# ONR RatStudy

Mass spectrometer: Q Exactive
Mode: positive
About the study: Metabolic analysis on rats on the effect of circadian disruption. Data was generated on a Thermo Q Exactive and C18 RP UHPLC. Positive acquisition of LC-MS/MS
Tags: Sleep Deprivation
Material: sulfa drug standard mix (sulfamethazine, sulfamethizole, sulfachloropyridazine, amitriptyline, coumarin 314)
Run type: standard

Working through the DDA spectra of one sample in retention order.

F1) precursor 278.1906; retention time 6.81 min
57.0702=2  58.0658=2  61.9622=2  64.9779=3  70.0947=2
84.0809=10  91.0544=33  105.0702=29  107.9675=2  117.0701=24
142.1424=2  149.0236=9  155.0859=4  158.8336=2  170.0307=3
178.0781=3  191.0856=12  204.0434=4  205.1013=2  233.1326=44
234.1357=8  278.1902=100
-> Ion formula C20H24N+; adduct and structure open. Confidence 1.00.
Annotated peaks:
  57.0702: C4H9+
  58.0658: C3H8N+
  84.0809: C5H10N+
  91.0544: C7H7+
  105.0702: C8H9+
  117.0701: C9H9+
  155.0859: C12H11+
  191.0856: C15H11+
  205.1013: C16H13+
  233.1326: C18H17+
  278.1902: C20H24N+ (precursor)

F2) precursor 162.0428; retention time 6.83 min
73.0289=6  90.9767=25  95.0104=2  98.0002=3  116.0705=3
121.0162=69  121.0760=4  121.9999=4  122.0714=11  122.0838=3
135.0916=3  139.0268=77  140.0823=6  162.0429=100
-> Unknown.

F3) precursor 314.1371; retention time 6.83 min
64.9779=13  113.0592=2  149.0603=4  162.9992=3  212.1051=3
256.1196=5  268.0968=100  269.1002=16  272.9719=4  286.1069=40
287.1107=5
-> Coumarin 314, CCOC(=O)c1cc2cc3c4c(c2oc1=O)CCCN4CCC3; C18H19NO4, [M+H]+. No standard was run. Likely class: Coumarins and derivatives. Confidence 0.93.
Chance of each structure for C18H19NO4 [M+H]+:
  Coumarin 314, CCOC(=O)c1cc2cc3c4c(c2oc1=O)CCCN4CCC3: 93%
  something else: 7%
Annotated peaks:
  149.0603: C9H9O2+
  268.0968: C16H14NO3+
  286.1069: C16H16NO4+

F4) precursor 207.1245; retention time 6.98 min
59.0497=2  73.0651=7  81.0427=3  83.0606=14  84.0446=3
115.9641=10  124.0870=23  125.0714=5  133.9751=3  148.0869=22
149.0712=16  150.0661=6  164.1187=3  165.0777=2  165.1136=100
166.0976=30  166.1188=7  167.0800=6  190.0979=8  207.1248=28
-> Likely formula C10H14N4O ([M+H]+, ion C10H15N4O+). Confidence 0.78.
Annotated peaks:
  73.0651: C4H9O+
  83.0606: C4H7N2+
  124.0870: C6H10N3+
  125.0714: C6H9N2O+
  148.0869: C8H10N3+
  149.0712: C8H9N2O+
  150.0661: C7H8N3O+
  165.1136: C8H13N4+
  166.0976: C8H12N3O+
  190.0979: C10H12N3O+
  207.1248: C10H15N4O+ (precursor)

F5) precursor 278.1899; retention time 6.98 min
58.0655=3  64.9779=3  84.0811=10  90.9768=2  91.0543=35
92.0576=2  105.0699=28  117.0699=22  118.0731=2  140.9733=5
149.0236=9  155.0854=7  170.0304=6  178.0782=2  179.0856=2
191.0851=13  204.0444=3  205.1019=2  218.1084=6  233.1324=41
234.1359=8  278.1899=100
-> Ion formula C20H24N+; adduct and structure open. Likely class: Dibenzocycloheptenes. Confidence 1.00.
Annotated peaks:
  58.0655: C3H8N+
  84.0811: C5H10N+
  91.0543: C7H7+
  105.0699: C8H9+
  117.0699: C9H9+
  155.0854: C12H11+
  179.0856: C14H11+
  191.0851: C15H11+
  205.1019: C16H13+
  233.1324: C18H17+
  278.1899: C20H24N+ (precursor)

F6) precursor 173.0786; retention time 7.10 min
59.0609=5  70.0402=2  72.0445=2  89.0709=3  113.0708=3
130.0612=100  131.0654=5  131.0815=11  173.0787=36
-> Unassigned.

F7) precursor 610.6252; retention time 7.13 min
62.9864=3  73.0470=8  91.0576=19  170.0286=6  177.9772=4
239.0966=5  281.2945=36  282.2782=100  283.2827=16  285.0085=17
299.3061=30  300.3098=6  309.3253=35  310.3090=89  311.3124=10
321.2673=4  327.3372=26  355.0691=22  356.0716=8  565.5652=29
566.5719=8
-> Ion formula C38H80N3O2+; adduct and structure open. This ion alone may not settle the call. Confidence 0.93.
Annotated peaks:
  281.2945: C18H37N2+
  282.2782: C18H36NO+
  299.3061: C18H39N2O+
  309.3253: C20H41N2+
  310.3090: C20H40NO+
  327.3372: C20H43N2O+
  565.5652: C36H73N2O2+

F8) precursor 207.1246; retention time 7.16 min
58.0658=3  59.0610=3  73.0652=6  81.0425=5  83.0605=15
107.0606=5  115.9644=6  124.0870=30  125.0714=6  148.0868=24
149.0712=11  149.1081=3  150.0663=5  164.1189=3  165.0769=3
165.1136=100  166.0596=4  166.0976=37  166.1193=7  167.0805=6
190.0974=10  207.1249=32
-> Ion formula C10H15N4O+; adduct and structure open. Confidence 1.00.
Annotated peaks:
  73.0652: C4H9O+
  83.0605: C4H7N2+
  107.0606: C6H7N2+
  124.0870: C6H10N3+
  125.0714: C6H9N2O+
  148.0868: C8H10N3+
  149.0712: C8H9N2O+
  150.0663: C7H8N3O+
  165.1136: C8H13N4+
  166.0976: C8H12N3O+
  190.0974: C10H12N3O+
  207.1249: C10H15N4O+ (precursor)

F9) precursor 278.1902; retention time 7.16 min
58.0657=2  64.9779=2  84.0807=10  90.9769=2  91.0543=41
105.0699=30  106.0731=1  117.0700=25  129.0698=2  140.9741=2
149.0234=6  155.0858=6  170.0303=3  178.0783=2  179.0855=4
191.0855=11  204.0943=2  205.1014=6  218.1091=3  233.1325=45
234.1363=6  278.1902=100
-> C20H23N, seen as [M+H]+. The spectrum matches Amitriptyline, CN(C)CCC=C1c2ccccc2CCc2ccccc21 (MSI level 2).
Annotated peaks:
  58.0657: C3H8N+ dimethyliminium
  84.0807: C5H10N+
  91.0543: C7H7+ benzyl/tropylium
  105.0699: C8H9+
  117.0700: C9H9+
  129.0698: C10H9+
  155.0858: C12H11+
  179.0855: C14H11+
  191.0855: C15H11+
  205.1014: C16H13+ (piece *C=C1c2ccccc2CCc2ccccc21)
  233.1325: C18H17+
  278.1902: C20H24N+ (precursor)

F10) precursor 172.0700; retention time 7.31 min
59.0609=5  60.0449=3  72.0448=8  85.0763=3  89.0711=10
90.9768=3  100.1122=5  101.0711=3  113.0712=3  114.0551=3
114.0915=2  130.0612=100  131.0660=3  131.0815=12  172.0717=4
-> Likely formula C6H9N3O3 ([M+H]+, ion C6H10N3O3+). Confidence 0.98.
Chance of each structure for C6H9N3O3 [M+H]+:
  CC(=O)NC1CNC(=O)NC1=O (in silico): 9%
  N-(4-methyl-2,5-dioxoimidazolidin-4-yl)acetamide, CC(=O)NC1(C)NC(=O)NC1=O: 8%
  N-[(2,5-dioxoimidazolidin-4-yl)methyl]acetamide, CC(=O)NCC1NC(=O)NC1=O: 7%
  N-(3-methyl-2,5-dioxoimidazolidin-4-yl)acetamide, CC(=O)NC1C(=O)NC(=O)N1C: 5%
  something else: 71%
Annotated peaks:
  59.0609: C2H7N2+
  72.0448: C3H6NO+
  89.0711: C3H9N2O+
  130.0612: C4H8N3O2+
  172.0717: C6H10N3O3+ (precursor)

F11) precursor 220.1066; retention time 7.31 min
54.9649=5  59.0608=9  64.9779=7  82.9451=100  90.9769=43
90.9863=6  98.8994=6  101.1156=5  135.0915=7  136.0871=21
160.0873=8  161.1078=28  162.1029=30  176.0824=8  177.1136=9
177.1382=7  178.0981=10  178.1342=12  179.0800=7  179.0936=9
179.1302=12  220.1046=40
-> Unassigned.

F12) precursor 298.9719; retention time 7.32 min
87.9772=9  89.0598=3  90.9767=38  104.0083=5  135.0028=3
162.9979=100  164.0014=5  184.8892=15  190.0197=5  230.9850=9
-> Not annotated.

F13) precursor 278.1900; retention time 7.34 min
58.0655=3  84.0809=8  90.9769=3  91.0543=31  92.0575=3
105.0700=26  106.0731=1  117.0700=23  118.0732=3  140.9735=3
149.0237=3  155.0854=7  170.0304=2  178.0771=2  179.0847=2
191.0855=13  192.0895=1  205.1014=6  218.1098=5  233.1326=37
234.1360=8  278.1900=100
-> Ion formula C20H24N+; adduct and structure open. Confidence 1.00.
Annotated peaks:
  58.0655: C3H8N+
  84.0809: C5H10N+
  91.0543: C7H7+
  105.0700: C8H9+
  117.0700: C9H9+
  155.0854: C12H11+
  179.0847: C14H11+
  191.0855: C15H11+
  205.1014: C16H13+
  233.1326: C18H17+
  278.1900: C20H24N+ (precursor)

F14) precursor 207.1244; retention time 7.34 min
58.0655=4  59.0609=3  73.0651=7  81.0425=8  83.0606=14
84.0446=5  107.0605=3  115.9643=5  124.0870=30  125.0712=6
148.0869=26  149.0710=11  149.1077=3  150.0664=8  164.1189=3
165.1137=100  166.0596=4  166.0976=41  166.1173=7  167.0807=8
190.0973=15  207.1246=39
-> Ion formula C10H15N4O+; adduct and structure open. Confidence 0.92.
Annotated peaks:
  58.0655: C3H8N+
  73.0651: C4H9O+
  83.0606: C4H7N2+
  84.0446: C4H6NO+
  124.0870: C6H10N3+
  125.0712: C6H9N2O+
  148.0869: C8H10N3+
  149.0710: C8H9N2O+
  150.0664: C7H8N3O+
  165.1137: C8H13N4+
  166.0976: C8H12N3O+
  190.0973: C10H12N3O+
  207.1246: C10H15N4O+ (precursor)

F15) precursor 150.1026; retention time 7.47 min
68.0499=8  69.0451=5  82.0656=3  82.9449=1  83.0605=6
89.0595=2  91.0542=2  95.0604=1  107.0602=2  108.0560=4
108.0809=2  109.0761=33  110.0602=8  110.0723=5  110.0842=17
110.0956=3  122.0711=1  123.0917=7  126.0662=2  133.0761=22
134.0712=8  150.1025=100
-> Ion formula C8H12N3+; adduct and structure open. Confidence 1.00.
Annotated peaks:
  68.0499: C4H6N+
  69.0451: C3H5N2+
  82.0656: C5H8N+
  83.0605: C4H7N2+
  91.0542: C7H7+
  95.0604: C5H7N2+
  107.0602: C6H7N2+
  108.0560: C5H6N3+
  108.0809: C7H10N+
  109.0761: C6H9N2+
  110.0723: C5H8N3+
  110.0956: C7H12N+
  122.0711: C6H8N3+
  123.0917: C7H11N2+
  133.0761: C8H9N2+
  134.0712: C7H8N3+
  150.1025: C8H12N3+ (precursor)

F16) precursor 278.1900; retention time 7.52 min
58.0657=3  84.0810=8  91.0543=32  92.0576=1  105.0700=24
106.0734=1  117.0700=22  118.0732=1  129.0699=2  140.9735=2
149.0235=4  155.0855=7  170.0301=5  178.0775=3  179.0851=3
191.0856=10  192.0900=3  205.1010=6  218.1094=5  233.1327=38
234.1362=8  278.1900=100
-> Ion formula C20H24N+; adduct and structure open. Confidence 1.00.
Annotated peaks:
  58.0657: C3H8N+
  84.0810: C5H10N+
  91.0543: C7H7+
  105.0700: C8H9+
  117.0700: C9H9+
  129.0699: C10H9+
  155.0855: C12H11+
  179.0851: C14H11+
  191.0856: C15H11+
  205.1010: C16H13+
  233.1327: C18H17+
  278.1900: C20H24N+ (precursor)

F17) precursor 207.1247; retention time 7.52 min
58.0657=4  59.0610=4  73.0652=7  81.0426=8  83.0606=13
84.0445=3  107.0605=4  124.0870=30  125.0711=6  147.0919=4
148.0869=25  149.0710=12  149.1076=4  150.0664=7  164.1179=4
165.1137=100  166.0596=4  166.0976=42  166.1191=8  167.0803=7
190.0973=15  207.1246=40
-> Ion formula C10H15N4O+; adduct and structure open. Confidence 1.00.
Annotated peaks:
  73.0652: C4H9O+
  83.0606: C4H7N2+
  107.0605: C6H7N2+
  124.0870: C6H10N3+
  125.0711: C6H9N2O+
  148.0869: C8H10N3+
  149.0710: C8H9N2O+
  150.0664: C7H8N3O+
  164.1179: C9H14N3+
  165.1137: C8H13N4+
  166.0976: C8H12N3O+
  190.0973: C10H12N3O+
  207.1246: C10H15N4O+ (precursor)

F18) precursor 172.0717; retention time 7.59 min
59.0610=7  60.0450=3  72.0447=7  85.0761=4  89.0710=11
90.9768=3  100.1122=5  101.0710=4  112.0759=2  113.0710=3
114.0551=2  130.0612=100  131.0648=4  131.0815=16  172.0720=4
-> Likely formula C6H9N3O3 ([M+H]+, ion C6H10N3O3+). Confidence 0.98.
Chance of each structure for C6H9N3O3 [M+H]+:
  CC(=O)NC1CNC(=O)NC1=O (in silico): 9%
  N-(4-methyl-2,5-dioxoimidazolidin-4-yl)acetamide, CC(=O)NC1(C)NC(=O)NC1=O: 8%
  N-[(2,5-dioxoimidazolidin-4-yl)methyl]acetamide, CC(=O)NCC1NC(=O)NC1=O: 7%
  N-(3-methyl-2,5-dioxoimidazolidin-4-yl)acetamide, CC(=O)NC1C(=O)NC(=O)N1C: 5%
  something else: 71%
Annotated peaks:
  59.0610: C2H7N2+
  72.0447: C3H6NO+
  85.0761: C4H9N2+
  89.0710: C3H9N2O+
  101.0710: C4H9N2O+
  130.0612: C4H8N3O2+
  172.0720: C6H10N3O3+ (precursor)

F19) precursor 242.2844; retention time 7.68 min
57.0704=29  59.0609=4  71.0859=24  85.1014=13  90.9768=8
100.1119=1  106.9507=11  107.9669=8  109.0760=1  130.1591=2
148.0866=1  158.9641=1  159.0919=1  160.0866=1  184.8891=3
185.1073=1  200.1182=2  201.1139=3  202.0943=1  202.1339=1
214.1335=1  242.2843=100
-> Ion formula C16H36N+; adduct and structure open. Confidence 1.00.
Annotated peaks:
  57.0704: C4H9+
  71.0859: C5H11+
  85.1014: C6H13+
  130.1591: C8H20N+
  242.2843: C16H36N+ (precursor)

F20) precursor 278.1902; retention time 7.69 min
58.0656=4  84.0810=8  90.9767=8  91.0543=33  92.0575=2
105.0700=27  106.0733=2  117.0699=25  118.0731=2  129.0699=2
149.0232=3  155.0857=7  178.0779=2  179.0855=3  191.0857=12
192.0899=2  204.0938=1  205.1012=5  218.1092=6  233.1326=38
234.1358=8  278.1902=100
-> Ion formula C20H24N+; adduct and structure open. Likely class: Dibenzocycloheptenes. Confidence 1.00.
Annotated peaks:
  58.0656: C3H8N+
  84.0810: C5H10N+
  91.0543: C7H7+
  105.0700: C8H9+
  117.0699: C9H9+
  129.0699: C10H9+
  155.0857: C12H11+
  179.0855: C14H11+
  191.0857: C15H11+
  205.1012: C16H13+
  233.1326: C18H17+
  278.1902: C20H24N+ (precursor)

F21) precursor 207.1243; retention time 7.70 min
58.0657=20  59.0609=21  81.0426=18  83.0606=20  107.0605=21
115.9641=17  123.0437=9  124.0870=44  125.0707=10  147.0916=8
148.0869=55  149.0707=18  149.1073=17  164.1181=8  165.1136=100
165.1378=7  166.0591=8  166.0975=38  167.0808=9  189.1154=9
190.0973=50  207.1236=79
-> Ion formula C10H15N4O+; adduct and structure open. Confidence 1.00.
Annotated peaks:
  58.0657: C3H8N+
  59.0609: C2H7N2+
  83.0606: C4H7N2+
  107.0605: C6H7N2+
  124.0870: C6H10N3+
  125.0707: C6H9N2O+
  147.0916: C9H11N2+
  148.0869: C8H10N3+
  149.0707: C8H9N2O+
  149.1073: C9H13N2+
  164.1181: C9H14N3+
  165.1136: C8H13N4+
  166.0975: C8H12N3O+
  189.1154: C10H13N4+
  190.0973: C10H12N3O+
  207.1236: C10H15N4O+ (precursor)

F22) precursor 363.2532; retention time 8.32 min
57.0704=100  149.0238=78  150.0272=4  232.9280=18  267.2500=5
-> Likely formula C22H34O4 ([M+H]+, ion C22H35O4+). Confidence 1.00.
Chance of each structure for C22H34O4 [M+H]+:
  Diisoheptyl phthalate, CC(C)CCCCOC(=O)c1ccccc1C(=O)OCCCCC(C)C: 30%
  Diheptyl phthalate, CCCCCCCOC(=O)c1ccccc1C(=O)OCCCCCCC: 23%
  something else: 47%
Annotated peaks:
  57.0704: C4H9+
  149.0238: C8H5O3+

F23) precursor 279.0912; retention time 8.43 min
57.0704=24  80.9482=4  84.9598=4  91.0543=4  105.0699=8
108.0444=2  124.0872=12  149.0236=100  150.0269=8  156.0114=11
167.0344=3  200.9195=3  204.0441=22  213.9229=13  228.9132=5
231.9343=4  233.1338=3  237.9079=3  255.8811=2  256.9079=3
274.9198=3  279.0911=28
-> Unassigned.

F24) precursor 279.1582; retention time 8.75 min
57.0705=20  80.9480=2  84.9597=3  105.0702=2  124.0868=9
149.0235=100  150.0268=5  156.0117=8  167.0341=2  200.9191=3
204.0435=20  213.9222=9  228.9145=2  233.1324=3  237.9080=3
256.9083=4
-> Likely formula C16H22O4 ([M+H]+, ion C16H23O4+). Confidence 0.95.
Chance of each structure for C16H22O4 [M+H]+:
  Dibutyl phthalate, CCCCOC(=O)c1ccccc1C(=O)OCCCC: 30%
  Diisobutyl phthalate, CC(C)COC(=O)c1ccccc1C(=O)OCC(C)C: 6%
  something else: 64%
Annotated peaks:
  57.0705: C4H9+
  149.0235: C8H5O3+
